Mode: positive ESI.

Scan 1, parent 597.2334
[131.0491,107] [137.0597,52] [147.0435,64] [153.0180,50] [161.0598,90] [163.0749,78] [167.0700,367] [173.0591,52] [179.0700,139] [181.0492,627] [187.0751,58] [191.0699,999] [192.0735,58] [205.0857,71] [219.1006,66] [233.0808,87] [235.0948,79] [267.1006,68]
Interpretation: Level 3: related to the [M+H]+ ion of HDPP-syringaresinol, COc1cc(C(=O)C(CO)Oc2c(OC)cc(C3OCC4C(c5cc(OC)c(O)c(OC)c5)OCC34)cc2OC)cc(OC)c1O, with -CH2O2 (-46.0055 Da). 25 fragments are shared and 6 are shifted. Ion C32H37O11+, neutral C32H36O11. The formula is firmer than the structure. It comes off at 9.8 min.
Assigned peaks: 267.1006: C17H15O3+; 233.0808: C13H13O4+; 219.1006: C13H15O3+; 205.0857: C12H13O3+; 191.0699: C11H11O3+; 187.0751: C12H11O2+; 181.0492: C9H9O4+; 179.0700: C10H11O3+; 173.0591: C11H9O2+; 167.0700: C9H11O3+; 163.0749: C10H11O2+; 161.0598: C10H9O2+; 137.0597: C8H9O2+; 131.0491: C9H7O+

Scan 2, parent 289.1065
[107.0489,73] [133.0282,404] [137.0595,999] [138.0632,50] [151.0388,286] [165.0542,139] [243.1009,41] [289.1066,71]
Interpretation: C16H17O5+; most likely C16H16O5 as [M+H]+. No structure assigned. Class: Stilbenes. It comes off at 9.8 min.
Ranked candidates for C16H16O5 [M+H]+: 15% 1,2-bis(4-hydroxy-3-methoxyphenyl)ethanone, COc1cc(CC(=O)c2ccc(O)c(OC)c2)ccc1O; 3% COc1ccc(C(=O)Cc2ccc(O)c(OC)c2)c(O)c1; 82% not listed
Assigned peaks: 289.1066: C16H17O5+ precursor; 243.1009: C15H15O3+ loss of CH2O2; 165.0542: C9H9O3+; 151.0388: C8H7O3+; 137.0595: C8H9O2+; 133.0282: C8H5O2+; 107.0489: C7H7O+

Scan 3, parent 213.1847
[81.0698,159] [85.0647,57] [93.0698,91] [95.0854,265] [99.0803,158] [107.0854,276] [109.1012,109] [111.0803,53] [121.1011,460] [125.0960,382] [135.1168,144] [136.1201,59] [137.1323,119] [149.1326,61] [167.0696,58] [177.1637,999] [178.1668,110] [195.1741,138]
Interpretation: C13H25O2+; most likely C13H24O2 as [M+H]+. No structure assigned. It comes off at 9.8 min.
Assigned peaks: 195.1741: C13H23O+ loss of H2O; 177.1637: C13H21+ loss of 2 H2O; 149.1326: C11H17+ loss of C2H8O2; 137.1323: C10H17+ loss of C3H8O2; 135.1168: C10H15+ loss of C3H10O2; 125.0960: C8H13O+ loss of C5H12O; 111.0803: C7H11O+; 109.1012: C8H13+; 107.0854: C8H11+; 99.0803: C6H11O+; 95.0854: C7H11+; 93.0698: C7H9+; 85.0647: C5H9O+; 81.0698: C6H9+

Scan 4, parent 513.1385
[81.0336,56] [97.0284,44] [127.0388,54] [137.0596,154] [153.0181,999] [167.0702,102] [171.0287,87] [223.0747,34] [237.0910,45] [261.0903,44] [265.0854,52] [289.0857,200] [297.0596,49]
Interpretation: Best ion formula, uncertain: C26H25O11+. It comes off at 9.9 min.
Assigned peaks: 297.0596: C13H13O8+; 289.0857: C19H13O3+; 265.0854: C17H13O3+; 261.0903: C18H13O2+; 237.0910: C16H13O2+; 171.0287: C7H7O5+; 167.0702: C9H11O3+; 153.0181: C7H5O4+; 137.0596: C8H9O2+; 127.0388: C6H7O3+; 97.0284: C5H5O2+; 81.0336: C5H5O+

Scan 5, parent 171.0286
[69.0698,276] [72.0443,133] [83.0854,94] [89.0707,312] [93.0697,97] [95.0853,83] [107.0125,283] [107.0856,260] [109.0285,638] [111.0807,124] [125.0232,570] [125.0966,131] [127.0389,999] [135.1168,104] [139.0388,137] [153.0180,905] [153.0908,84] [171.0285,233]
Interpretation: Composition C7H7O5+; not identified further. May be an in-source fragment. It comes off at 9.9 min.
Assigned peaks: 171.0285: C7H7O5+ precursor; 153.0180: C7H5O4+ loss of H2O; 127.0389: C6H7O3+ loss of CO2; 125.0232: C6H5O3+ loss of CH2O2; 109.0285: C6H5O2+ loss of CH2O3

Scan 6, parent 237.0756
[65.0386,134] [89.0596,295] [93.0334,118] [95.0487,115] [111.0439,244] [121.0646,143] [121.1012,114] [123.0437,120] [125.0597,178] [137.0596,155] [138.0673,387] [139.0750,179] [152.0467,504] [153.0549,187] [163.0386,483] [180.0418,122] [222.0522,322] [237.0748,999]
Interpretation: Composition C12H13O5+; not identified further. It comes off at 9.9 min.
Assigned peaks: 237.0748: C12H13O5+ precursor; 222.0522: C11H10O5+•; 180.0418: C9H8O4+•; 163.0386: C9H7O3+ loss of C3H6O2; 153.0549: C8H9O3+ loss of C4H4O2; 152.0467: C8H8O3+•; 139.0750: C8H11O2+ loss of C4H2O3; 138.0673: C8H10O2+•; 137.0596: C8H9O2+; 125.0597: C7H9O2+; 123.0437: C7H7O2+; 121.1012: C9H13+; 121.0646: C8H9O+; 111.0439: C6H7O2+; 95.0487: C6H7O+; 93.0334: C6H5O+; 89.0596: C4H9O2+; 65.0386: C5H5+

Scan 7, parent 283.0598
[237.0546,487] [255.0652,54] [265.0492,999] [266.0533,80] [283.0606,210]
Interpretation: C16H11O5+; most likely C16H10O5 as [M+H]+. No structure assigned. It comes off at 9.9 min.
Assigned peaks: 283.0606: C16H11O5+ precursor; 265.0492: C16H9O4+ loss of H2O; 255.0652: C15H11O4+ loss of CO; 237.0546: C15H9O3+ loss of CH2O2

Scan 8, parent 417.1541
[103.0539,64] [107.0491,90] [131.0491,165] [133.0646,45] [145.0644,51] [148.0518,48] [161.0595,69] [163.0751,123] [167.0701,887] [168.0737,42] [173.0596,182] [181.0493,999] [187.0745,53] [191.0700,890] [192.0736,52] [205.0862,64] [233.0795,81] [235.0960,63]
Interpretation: Composition C22H25O8+; not identified further. It comes off at 9.9 min.
Assigned peaks: 235.0960: C13H15O4+; 205.0862: C12H13O3+; 191.0700: C11H11O3+; 187.0745: C12H11O2+; 181.0493: C9H9O4+; 173.0596: C11H9O2+; 167.0701: C9H11O3+; 163.0751: C10H11O2+; 161.0595: C10H9O2+; 145.0644: C10H9O+; 133.0646: C9H9O+; 131.0491: C9H7O+; 107.0491: C7H7O+; 103.0539: C8H7+

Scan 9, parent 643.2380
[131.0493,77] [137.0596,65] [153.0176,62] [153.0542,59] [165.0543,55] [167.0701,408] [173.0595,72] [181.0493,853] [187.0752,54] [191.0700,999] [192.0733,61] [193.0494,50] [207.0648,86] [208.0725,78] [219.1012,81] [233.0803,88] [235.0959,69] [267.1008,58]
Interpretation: [M+H]+, C33H38O13, COc1cc(C(=O)C(CO)Oc2c(OC)cc(C3OCC4C(c5cc(OC)c(O)c(OC)c5)OCC34)cc2OC)cc(OC)c1O, HDPP-syringaresinol [level 2]. It comes off at 9.9 min.
Assigned peaks: 267.1008: C17H15O3+; 235.0959: C13H15O4+; 233.0803: C13H13O4+; 219.1012: C13H15O3+; 207.0648: C11H11O4+; 191.0700: C11H11O3+; 187.0752: C12H11O2+; 181.0493: C9H9O4+; 173.0595: C11H9O2+; 167.0701: C9H11O3+; 165.0543: C9H9O3+; 153.0542: C8H9O3+; 137.0596: C8H9O2+; 131.0493: C9H7O+

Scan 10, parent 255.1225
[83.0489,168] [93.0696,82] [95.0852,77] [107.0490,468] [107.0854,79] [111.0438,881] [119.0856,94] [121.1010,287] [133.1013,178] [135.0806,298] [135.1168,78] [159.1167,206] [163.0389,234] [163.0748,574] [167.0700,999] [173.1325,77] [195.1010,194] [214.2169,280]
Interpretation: C13H19O5+; most likely C13H18O5 as [M+H]+. No structure assigned. It comes off at 9.9 min.
Ranked candidates for C13H18O5 [M+H]+: 11% COc1cc(CCCOC(C)=O)cc(OC)c1O (in silico); 89% not listed
Assigned peaks: 195.1010: C11H15O3+ loss of C2H4O2; 167.0700: C9H11O3+ loss of C4H8O2; 163.0748: C10H11O2+ loss of C3H8O3; 159.1167: C12H15+ loss of CH4O5; 135.1168: C10H15+; 135.0806: C9H11O+; 133.1013: C10H13+; 121.1010: C9H13+; 119.0856: C9H11+; 111.0438: C6H7O2+; 107.0854: C8H11+; 107.0490: C7H7O+; 95.0852: C7H11+; 93.0696: C7H9+; 83.0489: C5H7O+

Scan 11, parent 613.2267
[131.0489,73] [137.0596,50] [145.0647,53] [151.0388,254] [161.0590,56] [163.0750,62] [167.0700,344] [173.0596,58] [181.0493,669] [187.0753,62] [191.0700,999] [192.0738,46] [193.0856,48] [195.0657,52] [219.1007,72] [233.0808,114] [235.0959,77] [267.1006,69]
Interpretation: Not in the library, but it fragments like HDPP-syringaresinol (COc1cc(C(=O)C(CO)Oc2c(OC)cc(C3OCC4C(c5cc(OC)c(O)c(OC)c5)OCC34)cc2OC)cc(OC)c1O) offset by -30.0106 = -CH2O. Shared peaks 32, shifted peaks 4. That gives C32H36O12 ([M+H]+). It comes off at 9.9 min.
Assigned peaks: 267.1006: C17H15O3+; 235.0959: C13H15O4+; 233.0808: C13H13O4+; 219.1007: C13H15O3+; 195.0657: C10H11O4+; 193.0856: C11H13O3+; 191.0700: C11H11O3+; 187.0753: C12H11O2+; 181.0493: C9H9O4+; 173.0596: C11H9O2+; 167.0700: C9H11O3+; 163.0750: C10H11O2+; 161.0590: C10H9O2+; 151.0388: C8H7O3+; 145.0647: C10H9O+; 137.0596: C8H9O2+; 131.0489: C9H7O+

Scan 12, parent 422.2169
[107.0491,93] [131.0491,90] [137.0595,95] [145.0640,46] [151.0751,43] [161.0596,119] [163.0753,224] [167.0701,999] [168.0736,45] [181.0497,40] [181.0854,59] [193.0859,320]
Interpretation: C22H32NO7+; most likely C22H28O7 as [M+NH4]+. No structure assigned. It comes off at 9.9 min.
Ranked candidates for C22H28O7 [M+NH4]+: 13% COCC=Cc1ccc(OC(CO)Cc2cc(OC)c(O)c(OC)c2)c(OC)c1 (in silico); 6% COCC=Cc1ccc(OC(CO)C(OC)c2ccc(O)c(OC)c2)c(OC)c1; 5% COCC=Cc1ccc(OC(COC)C(O)c2ccc(O)c(OC)c2)c(OC)c1; 76% not listed
Assigned peaks: 193.0859: C11H13O3+; 181.0854: C10H13O3+; 167.0701: C9H11O3+; 163.0753: C10H11O2+; 161.0596: C10H9O2+; 151.0751: C9H11O2+; 145.0640: C10H9O+; 137.0595: C8H9O2+; 131.0491: C9H7O+; 107.0491: C7H7O+

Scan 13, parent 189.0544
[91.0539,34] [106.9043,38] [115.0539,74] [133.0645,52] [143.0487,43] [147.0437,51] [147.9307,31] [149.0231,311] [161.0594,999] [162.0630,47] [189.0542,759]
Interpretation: Composition C11H9O3+; not identified further. It comes off at 9.9 min.
Assigned peaks: 189.0542: C11H9O3+ precursor; 161.0594: C10H9O2+ loss of CO; 149.0231: C8H5O3+ loss of C3H4; 147.0437: C9H7O2+ loss of C2H2O; 143.0487: C10H7O+ loss of CH2O2; 133.0645: C9H9O+ loss of C2O2; 115.0539: C9H7+ loss of C2H2O3

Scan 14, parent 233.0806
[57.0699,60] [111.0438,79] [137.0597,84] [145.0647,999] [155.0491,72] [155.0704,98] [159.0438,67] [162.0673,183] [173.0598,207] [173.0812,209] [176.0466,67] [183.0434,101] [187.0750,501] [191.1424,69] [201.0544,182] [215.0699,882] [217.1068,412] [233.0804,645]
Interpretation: C13H13O4+; most likely C13H12O4 as [M+H]+. No structure assigned. It comes off at 10.0 min.
Assigned peaks: 233.0804: C13H13O4+ precursor; 215.0699: C13H11O3+ loss of H2O; 201.0544: C12H9O3+ loss of CH4O; 187.0750: C12H11O2+ loss of CH2O2; 183.0434: C12H7O2+ loss of CH6O2; 173.0598: C11H9O2+ loss of C2H4O2; 162.0673: C10H10O2+•; 159.0438: C10H7O2+ loss of C3H6O2; 155.0491: C11H7O+ loss of C2H6O3; 145.0647: C10H9O+ loss of C3H4O3; 137.0597: C8H9O2+ loss of C5H4O2; 111.0438: C6H7O2+

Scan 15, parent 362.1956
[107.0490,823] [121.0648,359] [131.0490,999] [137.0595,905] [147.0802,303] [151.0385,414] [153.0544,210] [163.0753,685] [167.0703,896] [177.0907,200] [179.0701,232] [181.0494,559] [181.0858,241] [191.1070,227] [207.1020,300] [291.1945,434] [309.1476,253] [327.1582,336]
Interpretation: C20H28NO5+; most likely C20H24O5 as [M+NH4]+. No structure assigned. It comes off at 10.0 min.
Ranked candidates for C20H24O5 [M+NH4]+: 46% COc1cc(CCC(O)CC(=O)CCc2ccc(O)cc2)ccc1O; 54% not listed
Assigned peaks: 327.1582: C20H23O4+ loss of H2O + NH3; 309.1476: C20H21O3+ loss of 2 H2O + NH3; 291.1945: C18H27O3+ loss of C2HNO2; 207.1020: C12H15O3+; 191.1070: C12H15O2+; 181.0858: C10H13O3+; 181.0494: C9H9O4+; 179.0701: C10H11O3+; 177.0907: C11H13O2+; 167.0703: C9H11O3+; 163.0753: C10H11O2+; 153.0544: C8H9O3+; 151.0385: C8H7O3+; 147.0802: C10H11O+; 137.0595: C8H9O2+; 131.0490: C9H7O+; 121.0648: C8H9O+; 107.0490: C7H7O+

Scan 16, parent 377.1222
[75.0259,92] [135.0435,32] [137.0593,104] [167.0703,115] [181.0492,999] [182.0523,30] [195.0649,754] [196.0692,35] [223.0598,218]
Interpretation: C19H21O8+; most likely C19H20O8 as [M+H]+. No structure assigned. It comes off at 10.0 min.
Assigned peaks: 223.0598: C11H11O5+; 195.0649: C10H11O4+; 181.0492: C9H9O4+; 167.0703: C9H11O3+; 137.0593: C8H9O2+

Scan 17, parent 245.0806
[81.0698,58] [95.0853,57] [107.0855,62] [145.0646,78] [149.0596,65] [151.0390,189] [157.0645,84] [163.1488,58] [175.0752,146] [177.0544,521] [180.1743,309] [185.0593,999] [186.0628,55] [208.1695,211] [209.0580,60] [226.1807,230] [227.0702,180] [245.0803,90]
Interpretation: Composition C14H13O4+; not identified further. It comes off at 10.0 min.
Assigned peaks: 245.0803: C14H13O4+ precursor; 227.0702: C14H11O3+ loss of H2O; 185.0593: C12H9O2+ loss of C2H4O2; 177.0544: C10H9O3+ loss of C4H4O; 175.0752: C11H11O2+ loss of C3H2O2; 157.0645: C11H9O+ loss of C3H4O3; 151.0390: C8H7O3+ loss of C6H6O; 149.0596: C9H9O2+ loss of C5H4O2; 145.0646: C10H9O+; 81.0698: C6H9+

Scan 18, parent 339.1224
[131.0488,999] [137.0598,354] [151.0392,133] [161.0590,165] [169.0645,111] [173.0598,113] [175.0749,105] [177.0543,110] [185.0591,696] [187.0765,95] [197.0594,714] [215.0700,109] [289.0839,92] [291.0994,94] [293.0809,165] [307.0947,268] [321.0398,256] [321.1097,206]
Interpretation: Composition C20H19O5+; not identified further. It comes off at 10.0 min.
Assigned peaks: 293.0809: C18H13O4+ loss of C2H6O; 215.0700: C13H11O3+; 197.0594: C13H9O2+; 185.0591: C12H9O2+; 177.0543: C10H9O3+; 175.0749: C11H11O2+; 173.0598: C11H9O2+; 169.0645: C12H9O+; 161.0590: C10H9O2+; 151.0392: C8H7O3+; 137.0598: C8H9O2+; 131.0488: C9H7O+

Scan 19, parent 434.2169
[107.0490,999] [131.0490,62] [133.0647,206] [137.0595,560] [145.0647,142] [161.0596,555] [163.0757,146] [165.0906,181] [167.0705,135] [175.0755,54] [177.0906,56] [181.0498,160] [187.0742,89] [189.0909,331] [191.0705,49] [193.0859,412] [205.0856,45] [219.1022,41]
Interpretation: C23H32NO7+; most likely C23H28O7 as [M+NH4]+. No structure assigned. It comes off at 10.0 min.
Assigned peaks: 219.1022: C13H15O3+; 205.0856: C12H13O3+; 193.0859: C11H13O3+; 191.0705: C11H11O3+; 189.0909: C12H13O2+; 187.0742: C12H11O2+; 181.0498: C9H9O4+; 177.0906: C11H13O2+; 175.0755: C11H11O2+; 167.0705: C9H11O3+; 165.0906: C10H13O2+; 163.0757: C10H11O2+; 161.0596: C10H9O2+; 145.0647: C10H9O+; 137.0595: C8H9O2+; 133.0647: C9H9O+; 131.0490: C9H7O+; 107.0490: C7H7O+

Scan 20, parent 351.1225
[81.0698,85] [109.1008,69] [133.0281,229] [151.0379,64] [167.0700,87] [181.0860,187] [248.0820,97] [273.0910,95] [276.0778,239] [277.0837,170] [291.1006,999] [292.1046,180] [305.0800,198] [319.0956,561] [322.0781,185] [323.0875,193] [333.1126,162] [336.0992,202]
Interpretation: Composition C21H19O5+; not identified further. It comes off at 10.0 min.
Assigned peaks: 336.0992: C20H16O5+•; 333.1126: C21H17O4+ loss of H2O; 319.0956: C20H15O4+ loss of CH4O; 305.0800: C19H13O4+ loss of C2H6O; 291.1006: C19H15O3+ loss of C2H4O2; 276.0778: C18H12O3+•; 273.0910: C19H13O2+ loss of C2H6O3; 181.0860: C10H13O3+; 167.0700: C9H11O3+; 151.0379: C8H7O3+; 133.0281: C8H5O2+; 81.0698: C6H9+

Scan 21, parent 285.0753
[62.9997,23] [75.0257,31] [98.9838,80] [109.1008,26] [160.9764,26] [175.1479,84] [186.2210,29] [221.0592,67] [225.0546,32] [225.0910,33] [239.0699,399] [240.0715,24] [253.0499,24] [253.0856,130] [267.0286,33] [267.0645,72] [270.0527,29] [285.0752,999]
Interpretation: Composition C16H13O5+; not identified further. It comes off at 10.1 min.
Assigned peaks: 285.0752: C16H13O5+ precursor; 267.0645: C16H11O4+ loss of H2O; 253.0499: C15H9O4+ loss of CH4O; 239.0699: C15H11O3+ loss of CH2O2; 225.0546: C14H9O3+ loss of C2H4O2; 221.0592: C15H9O2+ loss of CH2O2 + H2O

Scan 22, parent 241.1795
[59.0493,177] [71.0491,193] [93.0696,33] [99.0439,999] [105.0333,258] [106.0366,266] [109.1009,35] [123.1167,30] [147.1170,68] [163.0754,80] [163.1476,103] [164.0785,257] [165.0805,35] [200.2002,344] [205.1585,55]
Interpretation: C14H25O3+; most likely C14H24O3 as [M+H]+. No structure assigned. It comes off at 10.1 min.
Assigned peaks: 205.1585: C14H21O+ loss of 2 H2O; 163.1476: C12H19+ loss of C2H6O3; 147.1170: C11H15+ loss of C3H10O3; 105.0333: C7H5O+; 99.0439: C5H7O2+; 71.0491: C4H7O+; 59.0493: C3H7O+

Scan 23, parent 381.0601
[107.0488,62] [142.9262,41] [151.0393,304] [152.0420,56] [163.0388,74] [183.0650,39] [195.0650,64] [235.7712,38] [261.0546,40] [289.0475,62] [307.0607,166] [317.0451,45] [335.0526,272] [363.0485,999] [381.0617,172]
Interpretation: C20H13O8+; most likely C20H12O8 as [M+H]+. No structure assigned. It comes off at 10.1 min.
Assigned peaks: 381.0617: C20H13O8+ precursor; 363.0485: C20H11O7+ loss of H2O; 307.0607: C18H11O5+ loss of C2H2O3; 261.0546: C17H9O3+; 163.0388: C9H7O3+; 151.0393: C8H7O3+

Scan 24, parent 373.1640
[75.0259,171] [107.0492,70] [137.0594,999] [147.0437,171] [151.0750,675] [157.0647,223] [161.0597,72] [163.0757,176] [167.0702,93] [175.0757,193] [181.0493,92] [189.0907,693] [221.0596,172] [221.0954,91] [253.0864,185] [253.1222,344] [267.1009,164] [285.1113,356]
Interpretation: Composition C21H25O6+; not identified further. It comes off at 10.1 min.
Assigned peaks: 285.1113: C17H17O4+ loss of C4H8O2; 267.1009: C17H15O3+; 253.1222: C17H17O2+; 253.0864: C16H13O3+; 221.0954: C16H13O+; 189.0907: C12H13O2+; 181.0493: C9H9O4+; 175.0757: C11H11O2+; 167.0702: C9H11O3+; 163.0757: C10H11O2+; 161.0597: C10H9O2+; 157.0647: C11H9O+; 151.0750: C9H11O2+; 147.0437: C9H7O2+; 137.0594: C8H9O2+; 107.0492: C7H7O+

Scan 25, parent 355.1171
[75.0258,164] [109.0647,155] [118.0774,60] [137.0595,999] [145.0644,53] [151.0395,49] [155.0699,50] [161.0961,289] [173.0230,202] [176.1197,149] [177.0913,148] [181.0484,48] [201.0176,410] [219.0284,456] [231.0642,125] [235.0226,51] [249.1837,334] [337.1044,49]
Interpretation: C20H19O6+; most likely C20H18O6 as [M+H]+. No structure assigned. It comes off at 10.1 min.
Assigned peaks: 235.0226: C11H7O6+; 231.0642: C13H11O4+; 219.0284: C11H7O5+; 181.0484: C9H9O4+; 177.0913: C11H13O2+; 161.0961: C11H13O+; 155.0699: C8H11O3+; 151.0395: C8H7O3+; 145.0644: C10H9O+; 137.0595: C8H9O2+; 109.0647: C7H9O+

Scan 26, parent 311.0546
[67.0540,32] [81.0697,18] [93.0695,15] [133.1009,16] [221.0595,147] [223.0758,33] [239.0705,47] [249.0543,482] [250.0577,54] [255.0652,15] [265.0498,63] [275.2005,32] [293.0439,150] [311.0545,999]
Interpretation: Composition C17H11O6+; not identified further. It comes off at 10.2 min.
Assigned peaks: 311.0545: C17H11O6+ precursor; 293.0439: C17H9O5+ loss of H2O; 265.0498: C16H9O4+ loss of CH2O2; 249.0543: C16H9O3+ loss of CH2O3; 239.0705: C15H11O3+ loss of C2O3; 223.0758: C15H11O2+ loss of C2O4; 221.0595: C15H9O2+ loss of C2H2O4

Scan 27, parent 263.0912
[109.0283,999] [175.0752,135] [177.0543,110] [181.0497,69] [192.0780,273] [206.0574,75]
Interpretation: C14H15O5+; most likely C14H14O5 as [M+H]+. No structure assigned. It comes off at 10.2 min.
Assigned peaks: 192.0780: C11H12O3+•; 181.0497: C9H9O4+ loss of C5H6O; 177.0543: C10H9O3+ loss of C4H6O2; 175.0752: C11H11O2+ loss of C3H4O3; 109.0283: C6H5O2+

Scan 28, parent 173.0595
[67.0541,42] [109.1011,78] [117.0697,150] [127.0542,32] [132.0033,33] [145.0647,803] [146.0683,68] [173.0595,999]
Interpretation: Composition C11H9O2+; not identified further. It comes off at 10.3 min.
Assigned peaks: 173.0595: C11H9O2+ precursor; 145.0647: C10H9O+ loss of CO; 117.0697: C9H9+ loss of C2O2

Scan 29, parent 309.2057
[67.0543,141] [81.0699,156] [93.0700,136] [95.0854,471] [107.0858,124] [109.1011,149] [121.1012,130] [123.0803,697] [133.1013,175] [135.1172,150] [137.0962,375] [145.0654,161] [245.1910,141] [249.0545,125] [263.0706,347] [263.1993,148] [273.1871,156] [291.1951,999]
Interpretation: Composition C18H29O4+; not identified further. It comes off at 10.3 min.
Assigned peaks: 291.1951: C18H27O3+ loss of H2O; 263.1993: C17H27O2+ loss of CH2O2; 145.0654: C10H9O+; 137.0962: C9H13O+; 135.1172: C10H15+; 133.1013: C10H13+; 123.0803: C8H11O+; 121.1012: C9H13+; 109.1011: C8H13+; 107.0858: C8H11+; 95.0854: C7H11+; 93.0700: C7H9+; 81.0699: C6H9+; 67.0543: C5H7+

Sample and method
The study covers: Aspergillaceae sp., Meruliaceae sp.
Instrument: Q Exactive Plus
Extract: 50/50 methanol/water
Material: unwetted wood shavings
Title: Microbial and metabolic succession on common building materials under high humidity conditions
